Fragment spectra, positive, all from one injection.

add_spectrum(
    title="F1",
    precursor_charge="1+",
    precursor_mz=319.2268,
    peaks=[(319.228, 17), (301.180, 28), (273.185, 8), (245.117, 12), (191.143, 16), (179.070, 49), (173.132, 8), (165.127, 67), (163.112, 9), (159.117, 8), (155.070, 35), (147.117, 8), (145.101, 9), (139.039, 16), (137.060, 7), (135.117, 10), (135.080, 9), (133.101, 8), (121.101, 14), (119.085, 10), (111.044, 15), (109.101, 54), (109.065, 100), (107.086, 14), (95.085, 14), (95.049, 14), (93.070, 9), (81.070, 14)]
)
Composition C20H31O3+; not identified further. Eluted at 458 s.
Peaks: 81.070 C6H9+; 93.070 C7H9+; 95.049 C6H7O+; 95.085 C7H11+; 107.086 C8H11+; 109.065 C7H9O+; 109.101 C8H13+; 111.044 C6H7O2+; 119.085 C9H11+; 133.101 C10H13+; 135.080 C9H11O+; 135.117 C10H15+; 137.060 C8H9O2+; 139.039 C7H7O3+; 145.101 C11H13+; 147.117 C11H15+; 155.070 C8H11O3+; 159.117 C12H15+; 163.112 C11H15O+; 165.127 C11H17O+; 173.132 C13H17+; 179.070 C10H11O3+; 191.143 C13H19O+; 273.185 C18H25O2+ loss of C2H6O; 319.228 C20H31O3+ (precursor)

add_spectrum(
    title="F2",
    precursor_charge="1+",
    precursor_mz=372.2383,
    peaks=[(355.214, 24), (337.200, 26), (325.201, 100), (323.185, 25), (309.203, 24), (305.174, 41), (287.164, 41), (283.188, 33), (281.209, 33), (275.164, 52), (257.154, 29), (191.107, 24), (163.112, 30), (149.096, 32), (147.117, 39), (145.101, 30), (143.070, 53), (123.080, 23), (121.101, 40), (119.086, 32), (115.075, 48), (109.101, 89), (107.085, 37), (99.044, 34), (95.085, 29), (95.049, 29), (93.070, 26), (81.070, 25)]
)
Composition C19H34NO6+; not identified further. Eluted at 479 s.
Peaks: 81.070 C6H9+; 93.070 C7H9+; 95.049 C6H7O+; 95.085 C7H11+; 99.044 C5H7O2+; 107.085 C8H11+; 109.101 C8H13+; 115.075 C6H11O2+; 119.086 C9H11+; 123.080 C8H11O+; 143.070 C7H11O3+; 145.101 C11H13+; 147.117 C11H15+; 149.096 C10H13O+; 163.112 C11H15O+; 191.107 C12H15O2+; 257.154 C17H21O2+; 275.164 C17H23O3+ loss of C2H11NO3; 287.164 C18H23O3+ loss of CH11NO3; 305.174 C18H25O4+ loss of CH9NO2; 323.185 C18H27O5+ loss of CH7NO; 325.201 C18H29O5+ loss of CH5NO; 337.200 C19H29O5+ loss of H2O + NH3

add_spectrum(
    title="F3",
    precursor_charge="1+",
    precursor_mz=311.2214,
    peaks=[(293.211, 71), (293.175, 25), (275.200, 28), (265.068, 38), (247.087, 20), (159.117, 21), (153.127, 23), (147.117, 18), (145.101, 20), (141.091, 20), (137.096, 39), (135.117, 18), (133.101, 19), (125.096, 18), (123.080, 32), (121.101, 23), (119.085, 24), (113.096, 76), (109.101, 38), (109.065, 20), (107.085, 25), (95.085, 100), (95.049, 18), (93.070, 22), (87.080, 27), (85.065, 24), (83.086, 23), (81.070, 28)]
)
Composition C18H31O4+; not identified further. Eluted at 436 s.
Peaks: 81.070 C6H9+; 83.086 C6H11+; 85.065 C5H9O+; 87.080 C5H11O+; 93.070 C7H9+; 95.049 C6H7O+; 95.085 C7H11+; 107.085 C8H11+; 109.065 C7H9O+; 109.101 C8H13+; 113.096 C7H13O+; 119.085 C9H11+; 123.080 C8H11O+; 125.096 C8H13O+; 133.101 C10H13+; 135.117 C10H15+; 137.096 C9H13O+; 141.091 C8H13O2+; 145.101 C11H13+; 147.117 C11H15+; 153.127 C10H17O+; 159.117 C12H15+; 275.200 C18H27O2+ loss of 2 H2O; 293.211 C18H29O3+ loss of H2O

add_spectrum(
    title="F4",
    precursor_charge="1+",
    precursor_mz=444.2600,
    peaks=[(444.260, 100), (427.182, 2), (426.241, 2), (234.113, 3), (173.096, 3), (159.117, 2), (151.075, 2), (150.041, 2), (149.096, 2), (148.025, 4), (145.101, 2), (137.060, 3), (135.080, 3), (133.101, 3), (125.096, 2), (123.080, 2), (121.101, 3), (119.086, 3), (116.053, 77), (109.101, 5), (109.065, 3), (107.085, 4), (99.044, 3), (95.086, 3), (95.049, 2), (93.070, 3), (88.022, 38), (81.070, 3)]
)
Level 4: C23H41NO3S2 | [M+H]+. Eluted at 494 s.
Peaks: 88.022 C3H6NS+; 107.085 C8H11+; 109.101 C8H13+; 116.053 C5H10NS+; 148.025 C5H10NS2+; 444.260 C23H42NO3S2+ (precursor)

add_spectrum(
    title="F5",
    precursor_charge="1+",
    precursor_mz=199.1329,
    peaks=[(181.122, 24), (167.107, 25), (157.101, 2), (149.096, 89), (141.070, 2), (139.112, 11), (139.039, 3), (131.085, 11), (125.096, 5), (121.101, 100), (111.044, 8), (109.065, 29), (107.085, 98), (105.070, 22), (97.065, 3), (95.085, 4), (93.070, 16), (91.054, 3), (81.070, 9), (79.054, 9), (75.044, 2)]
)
C11H19O3+; most likely C11H18O3 as [M+H]+. No structure assigned. Eluted at 455 s.
Peaks: 79.054 C6H7+; 81.070 C6H9+; 93.070 C7H9+; 95.085 C7H11+; 105.070 C8H9+ loss of C3H10O3; 107.085 C8H11+ loss of C3H8O3; 109.065 C7H9O+ loss of C4H10O2; 111.044 C6H7O2+ loss of C5H12O; 125.096 C8H13O+ loss of C3H6O2; 131.085 C10H11+ loss of CH8O3; 139.112 C9H15O+ loss of C2H4O2; 149.096 C10H13O+ loss of CH6O2; 167.107 C10H15O2+ loss of CH4O; 181.122 C11H17O2+ loss of H2O

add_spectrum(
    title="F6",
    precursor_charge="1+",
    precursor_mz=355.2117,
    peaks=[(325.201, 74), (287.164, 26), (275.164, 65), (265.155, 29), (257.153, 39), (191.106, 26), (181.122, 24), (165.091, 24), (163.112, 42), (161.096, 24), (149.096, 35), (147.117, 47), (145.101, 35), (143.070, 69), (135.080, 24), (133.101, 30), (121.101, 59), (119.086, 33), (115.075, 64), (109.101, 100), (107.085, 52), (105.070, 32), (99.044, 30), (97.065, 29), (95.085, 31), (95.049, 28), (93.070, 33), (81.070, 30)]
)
Composition C19H31O6+; not identified further. Eluted at 479 s.
Peaks: 81.070 C6H9+; 93.070 C7H9+; 95.049 C6H7O+; 95.085 C7H11+; 97.065 C6H9O+; 99.044 C5H7O2+; 105.070 C8H9+; 107.085 C8H11+; 109.101 C8H13+; 115.075 C6H11O2+; 119.086 C9H11+; 133.101 C10H13+; 135.080 C9H11O+; 143.070 C7H11O3+; 145.101 C11H13+; 147.117 C11H15+; 149.096 C10H13O+; 161.096 C11H13O+; 163.112 C11H15O+; 165.091 C10H13O2+; 181.122 C11H17O2+; 191.106 C12H15O2+; 257.153 C17H21O2+ loss of C2H10O4; 275.164 C17H23O3+ loss of C2H8O3; 287.164 C18H23O3+ loss of CH8O3; 325.201 C18H29O5+ loss of CH2O

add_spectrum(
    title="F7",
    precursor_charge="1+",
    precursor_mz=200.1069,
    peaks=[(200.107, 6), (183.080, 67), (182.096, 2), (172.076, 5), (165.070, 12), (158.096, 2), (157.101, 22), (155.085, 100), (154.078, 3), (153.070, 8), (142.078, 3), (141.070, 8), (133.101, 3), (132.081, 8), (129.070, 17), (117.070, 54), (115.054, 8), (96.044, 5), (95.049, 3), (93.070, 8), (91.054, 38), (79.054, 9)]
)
Composition C13H14NO+; not identified further. Eluted at 478 s.
Peaks: 79.054 C6H7+; 91.054 C7H7+; 93.070 C7H9+; 96.044 C5H6NO+; 115.054 C9H7+ loss of C4H7NO; 117.070 C9H9+ loss of C4H5NO; 129.070 C10H9+ loss of C3H5NO; 132.081 C9H10N+ loss of C4H4O; 141.070 C11H9+ loss of C2H5NO; 153.070 C12H9+ loss of CH5NO; 155.085 C12H11+ loss of CH3NO; 157.101 C12H13+ loss of HNCO; 165.070 C13H9+ loss of H2O + NH3; 172.076 C11H10NO+ loss of C2H4; 183.080 C13H11O+ loss of NH3; 200.107 C13H14NO+ (precursor)

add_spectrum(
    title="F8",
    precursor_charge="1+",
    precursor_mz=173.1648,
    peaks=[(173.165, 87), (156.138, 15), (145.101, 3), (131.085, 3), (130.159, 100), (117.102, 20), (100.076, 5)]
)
C9H21N2O+; most likely C9H20N2O as [M+H]+. No structure assigned. Eluted at 434 s.
Ranked candidates for C9H20N2O [M+H]+: 0.46 1,1-dibutylurea, CCCCN(CCCC)C(N)=O; 0.54 other
Peaks: 100.076 C5H10NO+ loss of C4H11N; 117.102 C5H13N2O+ loss of C4H8; 130.159 C8H20N+ loss of HNCO; 156.138 C9H18NO+ loss of NH3; 173.165 C9H21N2O+ (precursor)

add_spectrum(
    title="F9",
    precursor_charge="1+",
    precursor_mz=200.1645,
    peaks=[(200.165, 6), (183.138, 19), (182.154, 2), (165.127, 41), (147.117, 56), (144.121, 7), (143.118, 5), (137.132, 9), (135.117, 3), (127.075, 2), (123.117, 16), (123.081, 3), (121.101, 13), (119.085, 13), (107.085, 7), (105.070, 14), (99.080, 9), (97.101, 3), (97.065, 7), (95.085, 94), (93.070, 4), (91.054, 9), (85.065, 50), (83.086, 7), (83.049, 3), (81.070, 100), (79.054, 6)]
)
Composition C11H22NO2+; not identified further. Eluted at 463 s.
Peaks: 79.054 C6H7+; 81.070 C6H9+; 83.086 C6H11+; 85.065 C5H9O+; 91.054 C7H7+; 93.070 C7H9+; 95.085 C7H11+; 97.065 C6H9O+; 99.080 C6H11O+; 105.070 C8H9+ loss of C3H13NO2; 107.085 C8H11+ loss of C3H11NO2; 119.085 C9H11+ loss of C2H11NO2; 123.117 C9H15+ loss of C2H7NO2; 137.132 C10H17+ loss of CH5NO2; 147.117 C11H15+ loss of 2 H2O + NH3; 165.127 C11H17O+ loss of H2O + NH3; 183.138 C11H19O2+ loss of NH3; 200.165 C11H22NO2+ (precursor)

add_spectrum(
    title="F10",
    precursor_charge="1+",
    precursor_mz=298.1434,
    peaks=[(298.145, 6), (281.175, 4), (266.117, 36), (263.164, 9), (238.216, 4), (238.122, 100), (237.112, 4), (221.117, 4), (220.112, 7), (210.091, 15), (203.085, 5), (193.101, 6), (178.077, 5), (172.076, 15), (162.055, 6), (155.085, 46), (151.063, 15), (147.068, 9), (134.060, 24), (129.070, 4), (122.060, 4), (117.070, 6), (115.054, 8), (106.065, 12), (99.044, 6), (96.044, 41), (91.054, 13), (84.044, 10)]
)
C18H20NO3+; most likely C18H19NO3 as [M+H]+. No structure assigned. Eluted at 488 s.
Peaks: 84.044 C4H6NO+; 91.054 C7H7+; 96.044 C5H6NO+; 99.044 C5H7O2+; 106.065 C7H8N+; 115.054 C9H7+; 117.070 C9H9+; 129.070 C10H9+; 134.060 C8H8NO+; 151.063 C8H9NO2+•; 155.085 C12H11+; 162.055 C9H8NO2+; 172.076 C11H10NO+; 193.101 C15H13+; 203.085 C16H11+ loss of C2H9NO3; 210.091 C14H12NO+ loss of C4H8O2; 220.112 C16H14N+ loss of C2H6O3; 238.122 C16H16NO+ loss of C2H4O2; 266.117 C17H16NO2+ loss of CH4O; 298.145 C18H20NO3+ (precursor)

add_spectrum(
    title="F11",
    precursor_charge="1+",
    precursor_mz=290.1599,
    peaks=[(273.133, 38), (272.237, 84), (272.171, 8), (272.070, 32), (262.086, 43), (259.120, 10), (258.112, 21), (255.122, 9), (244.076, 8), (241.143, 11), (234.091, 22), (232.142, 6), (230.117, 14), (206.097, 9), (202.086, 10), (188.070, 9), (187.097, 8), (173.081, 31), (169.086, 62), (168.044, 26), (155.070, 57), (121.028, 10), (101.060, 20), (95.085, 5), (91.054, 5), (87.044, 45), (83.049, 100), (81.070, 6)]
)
C13H24NO6+; most likely C13H20O6 as [M+NH4]+. No structure assigned. Eluted at 481 s.
Ranked candidates for C13H20O6 [M+NH4]+: 0.10 CC1CCC(=O)OC(C)CC(=O)OC(C)CC(=O)O1 (in silico); 0.09 CCC1CC(=O)OC(C)CC(=O)OC(C)CC(=O)O1; 0.81 other
Peaks: 81.070 C6H9+; 83.049 C5H7O+; 87.044 C4H7O2+; 91.054 C7H7+; 95.085 C7H11+; 101.060 C5H9O2+; 121.028 C7H5O2+; 155.070 C8H11O3+; 169.086 C9H13O3+; 173.081 C8H13O4+; 187.097 C9H15O4+; 188.070 C11H10NO2+; 202.086 C12H12NO2+ loss of CH12O4; 255.122 C13H19O5+ loss of H2O + NH3; 273.133 C13H21O6+ loss of NH3

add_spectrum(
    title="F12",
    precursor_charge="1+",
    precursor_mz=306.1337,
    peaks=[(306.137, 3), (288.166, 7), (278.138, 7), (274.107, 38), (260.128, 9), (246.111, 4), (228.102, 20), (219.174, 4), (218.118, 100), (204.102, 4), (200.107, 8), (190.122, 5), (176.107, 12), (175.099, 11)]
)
C16H20NO5+; most likely C16H19NO5 as [M+H]+. No structure assigned. Eluted at 447 s.
Peaks: 175.099 C11H13NO+•; 176.107 C11H14NO+; 190.122 C12H16NO+; 200.107 C13H14NO+; 218.118 C13H16NO2+ loss of C3H4O3; 228.102 C14H14NO2+ loss of C2H6O3; 260.128 C15H18NO3+ loss of CH2O2; 274.107 C15H16NO4+ loss of CH4O; 278.138 C15H20NO4+ loss of CO; 306.137 C16H20NO5+ (precursor)

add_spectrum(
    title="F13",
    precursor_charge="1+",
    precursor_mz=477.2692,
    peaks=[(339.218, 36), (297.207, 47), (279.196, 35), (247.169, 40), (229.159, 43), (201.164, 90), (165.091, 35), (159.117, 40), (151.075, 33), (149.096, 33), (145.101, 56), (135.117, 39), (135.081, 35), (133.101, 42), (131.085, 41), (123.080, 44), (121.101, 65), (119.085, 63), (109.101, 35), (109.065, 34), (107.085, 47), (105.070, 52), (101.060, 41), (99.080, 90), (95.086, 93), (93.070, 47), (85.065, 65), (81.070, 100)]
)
C23H41O10+; most likely C23H40O10 as [M+H]+. No structure assigned. Eluted at 459 s.
Peaks: 81.070 C6H9+; 85.065 C5H9O+; 93.070 C7H9+; 95.086 C7H11+; 99.080 C6H11O+; 101.060 C5H9O2+; 105.070 C8H9+; 107.085 C8H11+; 109.065 C7H9O+; 109.101 C8H13+; 119.085 C9H11+; 123.080 C8H11O+; 131.085 C10H11+; 133.101 C10H13+; 135.081 C9H11O+; 135.117 C10H15+; 145.101 C11H13+; 149.096 C10H13O+; 151.075 C9H11O2+; 159.117 C12H15+; 165.091 C10H13O2+; 201.164 C15H21+; 229.159 C16H21O+; 247.169 C16H23O2+; 279.196 C17H27O3+; 297.207 C17H29O4+

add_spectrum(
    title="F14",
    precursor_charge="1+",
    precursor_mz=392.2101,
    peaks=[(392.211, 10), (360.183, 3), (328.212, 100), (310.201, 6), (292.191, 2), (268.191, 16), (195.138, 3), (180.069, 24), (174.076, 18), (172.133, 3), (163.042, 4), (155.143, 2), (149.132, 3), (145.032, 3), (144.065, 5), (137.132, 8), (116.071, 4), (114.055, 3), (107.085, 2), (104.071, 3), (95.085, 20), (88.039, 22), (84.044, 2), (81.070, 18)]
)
Ion formula probably C18H34NO6S+. Eluted at 467 s.
Peaks: 81.070 C6H9+; 88.039 C3H6NO2+; 95.085 C7H11+; 116.071 C5H10NO2+; 137.132 C10H17+; 144.065 C6H10NO3+; 163.042 C6H11O3S+; 174.076 C7H12NO4+; 180.069 C6H14NO3S+; 268.191 C15H26NO3+; 310.201 C17H28NO4+ loss of CH6O2S; 328.212 C17H30NO5+ loss of CH4OS; 392.211 C18H34NO6S+ (precursor)

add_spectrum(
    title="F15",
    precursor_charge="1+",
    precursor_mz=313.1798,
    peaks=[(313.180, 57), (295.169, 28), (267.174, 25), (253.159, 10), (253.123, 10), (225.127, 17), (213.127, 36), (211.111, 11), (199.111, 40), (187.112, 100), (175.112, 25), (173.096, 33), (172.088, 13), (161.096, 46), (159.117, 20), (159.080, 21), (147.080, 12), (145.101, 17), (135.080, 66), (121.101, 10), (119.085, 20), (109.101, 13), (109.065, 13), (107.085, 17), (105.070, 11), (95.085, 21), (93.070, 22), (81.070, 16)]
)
Composition C20H25O3+; not identified further. Eluted at 492 s.
Peaks: 81.070 C6H9+; 93.070 C7H9+; 95.085 C7H11+; 105.070 C8H9+; 107.085 C8H11+; 109.065 C7H9O+; 109.101 C8H13+; 119.085 C9H11+; 135.080 C9H11O+; 145.101 C11H13+; 147.080 C10H11O+; 159.080 C11H11O+; 159.117 C12H15+; 161.096 C11H13O+; 172.088 C12H12O+•; 173.096 C12H13O+; 175.112 C12H15O+; 187.112 C13H15O+; 199.111 C14H15O+; 211.111 C15H15O+; 213.127 C15H17O+; 225.127 C16H17O+ loss of C4H8O2; 253.123 C17H17O2+ loss of C3H8O; 253.159 C18H21O+ loss of C2H4O2; 267.174 C19H23O+ loss of CH2O2; 295.169 C20H23O2+ loss of H2O; 313.180 C20H25O3+ (precursor)

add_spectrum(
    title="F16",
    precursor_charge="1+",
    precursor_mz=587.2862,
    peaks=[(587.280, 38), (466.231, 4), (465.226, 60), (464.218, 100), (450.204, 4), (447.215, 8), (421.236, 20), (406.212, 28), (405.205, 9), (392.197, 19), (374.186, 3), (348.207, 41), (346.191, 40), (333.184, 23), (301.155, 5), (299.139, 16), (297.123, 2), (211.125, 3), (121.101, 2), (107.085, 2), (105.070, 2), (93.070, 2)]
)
C33H39N4O6+; most likely C33H38N4O6 as [M+H]+. No structure assigned. Eluted at 446 s.
Ranked candidates for C33H38N4O6 [M+H]+: 0.46 C=CC1=C(C)C(Cc2[nH]c(C=c3[nH]c(=CC4=NC(=O)C(C)C4=CC)c(C)c3CCC(=O)O)c(CCC(=O)O)c2C)NC1=O; 0.54 other
Peaks: 299.139 C17H19N2O3+; 301.155 C17H21N2O3+; 333.184 C21H23N3O+•; 346.191 C22H24N3O+; 348.207 C22H26N3O+; 392.197 C23H26N3O3+; 405.205 C26H29O4+; 406.212 C24H28N3O3+; 464.218 C26H30N3O5+; 587.280 C33H39N4O6+ (precursor)

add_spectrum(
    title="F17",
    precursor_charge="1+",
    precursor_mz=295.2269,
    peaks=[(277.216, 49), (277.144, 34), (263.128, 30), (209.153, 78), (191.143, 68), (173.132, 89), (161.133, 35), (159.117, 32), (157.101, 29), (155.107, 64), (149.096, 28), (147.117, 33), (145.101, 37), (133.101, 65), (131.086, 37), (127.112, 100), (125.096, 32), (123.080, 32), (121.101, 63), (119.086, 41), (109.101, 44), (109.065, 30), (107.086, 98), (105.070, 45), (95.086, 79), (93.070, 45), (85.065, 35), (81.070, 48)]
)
Composition C18H31O3+; not identified further. Eluted at 458 s.
Peaks: 81.070 C6H9+; 85.065 C5H9O+; 93.070 C7H9+; 95.086 C7H11+; 105.070 C8H9+; 107.086 C8H11+; 109.065 C7H9O+; 109.101 C8H13+; 119.086 C9H11+; 123.080 C8H11O+; 125.096 C8H13O+; 127.112 C8H15O+; 131.086 C10H11+; 133.101 C10H13+; 145.101 C11H13+; 147.117 C11H15+; 149.096 C10H13O+; 155.107 C9H15O2+; 157.101 C12H13+; 159.117 C12H15+; 161.133 C12H17+; 191.143 C13H19O+; 209.153 C13H21O2+ loss of C5H10O; 277.216 C18H29O2+ loss of H2O

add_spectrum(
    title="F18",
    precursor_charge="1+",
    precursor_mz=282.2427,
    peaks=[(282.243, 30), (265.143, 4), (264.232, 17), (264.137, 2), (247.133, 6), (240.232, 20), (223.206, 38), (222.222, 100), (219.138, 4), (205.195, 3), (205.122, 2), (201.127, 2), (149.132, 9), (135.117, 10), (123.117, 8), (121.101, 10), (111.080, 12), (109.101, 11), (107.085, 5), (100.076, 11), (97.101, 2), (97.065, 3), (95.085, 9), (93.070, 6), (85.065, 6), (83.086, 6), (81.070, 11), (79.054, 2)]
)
Composition C17H32NO2+; not identified further. Eluted at 438 s.
Peaks: 81.070 C6H9+; 83.086 C6H11+; 85.065 C5H9O+; 93.070 C7H9+; 95.085 C7H11+; 100.076 C5H10NO+; 107.085 C8H11+; 109.101 C8H13+; 111.080 C7H11O+; 123.117 C9H15+; 135.117 C10H15+; 149.132 C11H17+; 222.222 C15H28N+ loss of C2H4O2; 223.206 C15H27O+ loss of C2H5NO; 240.232 C15H30NO+ loss of C2H2O; 264.232 C17H30NO+ loss of H2O; 282.243 C17H32NO2+ (precursor)

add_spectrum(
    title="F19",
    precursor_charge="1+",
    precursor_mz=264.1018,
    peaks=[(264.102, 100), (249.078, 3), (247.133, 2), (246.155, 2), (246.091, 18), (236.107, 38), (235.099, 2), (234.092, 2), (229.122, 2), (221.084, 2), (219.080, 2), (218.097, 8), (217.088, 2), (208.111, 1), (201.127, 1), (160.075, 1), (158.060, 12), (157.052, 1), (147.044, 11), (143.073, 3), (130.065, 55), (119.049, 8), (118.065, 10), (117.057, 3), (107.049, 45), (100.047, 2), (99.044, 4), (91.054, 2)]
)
C17H14NO2+; most likely C17H13NO2 as [M+H]+. No structure assigned. Eluted at 475 s.
Peaks: 99.044 C5H7O2+; 107.049 C7H7O+; 118.065 C8H8N+; 119.049 C8H7O+; 130.065 C9H8N+; 147.044 C9H7O2+; 158.060 C10H8NO+; 218.097 C16H12N+ loss of CH2O2; 236.107 C16H14NO+ loss of CO; 246.091 C17H12NO+ loss of H2O; 264.102 C17H14NO2+ (precursor)

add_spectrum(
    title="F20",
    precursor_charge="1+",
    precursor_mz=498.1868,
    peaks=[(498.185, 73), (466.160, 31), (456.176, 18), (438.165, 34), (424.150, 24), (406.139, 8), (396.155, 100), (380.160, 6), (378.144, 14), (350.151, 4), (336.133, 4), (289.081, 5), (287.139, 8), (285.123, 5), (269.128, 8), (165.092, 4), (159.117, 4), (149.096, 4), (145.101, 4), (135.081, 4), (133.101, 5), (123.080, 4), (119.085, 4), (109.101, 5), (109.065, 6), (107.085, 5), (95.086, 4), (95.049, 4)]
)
C25H28N3O8+; most likely C25H27N3O8 as [M+H]+. No structure assigned. Eluted at 472 s.
Peaks: 107.085 C8H11+; 109.065 C7H9O+; 109.101 C8H13+; 119.085 C9H11+; 123.080 C8H11O+; 133.101 C10H13+; 135.081 C9H11O+; 149.096 C10H13O+; 159.117 C12H15+; 269.128 C16H17N2O2+; 285.123 C16H17N2O3+; 287.139 C16H19N2O3+; 289.081 C14H13N2O5+; 378.144 C21H20N3O4+; 380.160 C21H22N3O4+; 396.155 C21H22N3O5+; 406.139 C22H20N3O5+ loss of C3H8O3; 424.150 C22H22N3O6+ loss of C3H6O2; 438.165 C23H24N3O6+ loss of C2H4O2; 456.176 C23H26N3O7+ loss of C2H2O; 466.160 C24H24N3O7+ loss of CH4O; 498.185 C25H28N3O8+ (precursor)

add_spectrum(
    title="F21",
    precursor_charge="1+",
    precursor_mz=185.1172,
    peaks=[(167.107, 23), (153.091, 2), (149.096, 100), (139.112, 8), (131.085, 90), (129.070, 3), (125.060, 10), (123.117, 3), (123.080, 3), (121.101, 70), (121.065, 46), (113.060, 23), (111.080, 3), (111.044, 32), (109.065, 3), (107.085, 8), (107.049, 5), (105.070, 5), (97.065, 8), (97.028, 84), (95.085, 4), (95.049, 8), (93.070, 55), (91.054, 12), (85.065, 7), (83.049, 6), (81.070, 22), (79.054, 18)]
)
C10H17O3+; most likely C10H16O3 as [M+H]+. No structure assigned. Eluted at 464 s.
Peaks: 79.054 C6H7+; 81.070 C6H9+; 83.049 C5H7O+; 85.065 C5H9O+; 91.054 C7H7+ loss of C3H10O3; 93.070 C7H9+ loss of C3H8O3; 95.049 C6H7O+ loss of C4H10O2; 95.085 C7H11+ loss of C3H6O3; 97.028 C5H5O2+ loss of C5H12O; 97.065 C6H9O+ loss of C4H8O2; 105.070 C8H9+ loss of C2H8O3; 107.049 C7H7O+ loss of C3H10O2; 107.085 C8H11+ loss of C2H6O3; 111.044 C6H7O2+ loss of C4H10O; 113.060 C6H9O2+ loss of C4H8O; 121.065 C8H9O+ loss of C2H8O2; 125.060 C7H9O2+ loss of C3H8O; 131.085 C10H11+ loss of 3 H2O; 139.112 C9H15O+ loss of CH2O2; 149.096 C10H13O+ loss of 2 H2O; 167.107 C10H15O2+ loss of H2O

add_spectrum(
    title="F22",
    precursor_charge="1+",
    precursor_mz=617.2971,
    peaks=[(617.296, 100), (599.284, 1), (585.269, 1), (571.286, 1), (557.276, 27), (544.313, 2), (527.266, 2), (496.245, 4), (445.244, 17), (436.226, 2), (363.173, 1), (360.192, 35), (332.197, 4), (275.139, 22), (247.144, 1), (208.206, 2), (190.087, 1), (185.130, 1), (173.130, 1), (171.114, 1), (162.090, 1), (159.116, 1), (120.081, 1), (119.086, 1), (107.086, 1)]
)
C34H41N4O7+; most likely C34H40N4O7 as [M+H]+. No structure assigned. Eluted at 459 s.
Peaks: 208.206 C14H26N+; 275.139 C15H19N2O3+; 332.197 C18H26N3O3+; 360.192 C19H26N3O4+; 436.226 C30H30NO2+; 445.244 C23H33N4O5+; 527.266 C31H35N4O4+ loss of C3H6O3; 557.276 C32H37N4O5+ loss of C2H4O2; 617.296 C34H41N4O7+ (precursor)

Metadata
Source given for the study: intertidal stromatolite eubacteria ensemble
Mass spectrometer: Q Exactive
Study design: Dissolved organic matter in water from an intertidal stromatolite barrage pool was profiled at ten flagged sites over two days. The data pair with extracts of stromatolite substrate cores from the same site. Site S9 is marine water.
This injection: site: S10; material: pool water (dissolved organic matter); setting: stromatolite barrage pool; method: C18 reverse phase, positive ESI, Q Exactive; extract: methanol (100%)
Data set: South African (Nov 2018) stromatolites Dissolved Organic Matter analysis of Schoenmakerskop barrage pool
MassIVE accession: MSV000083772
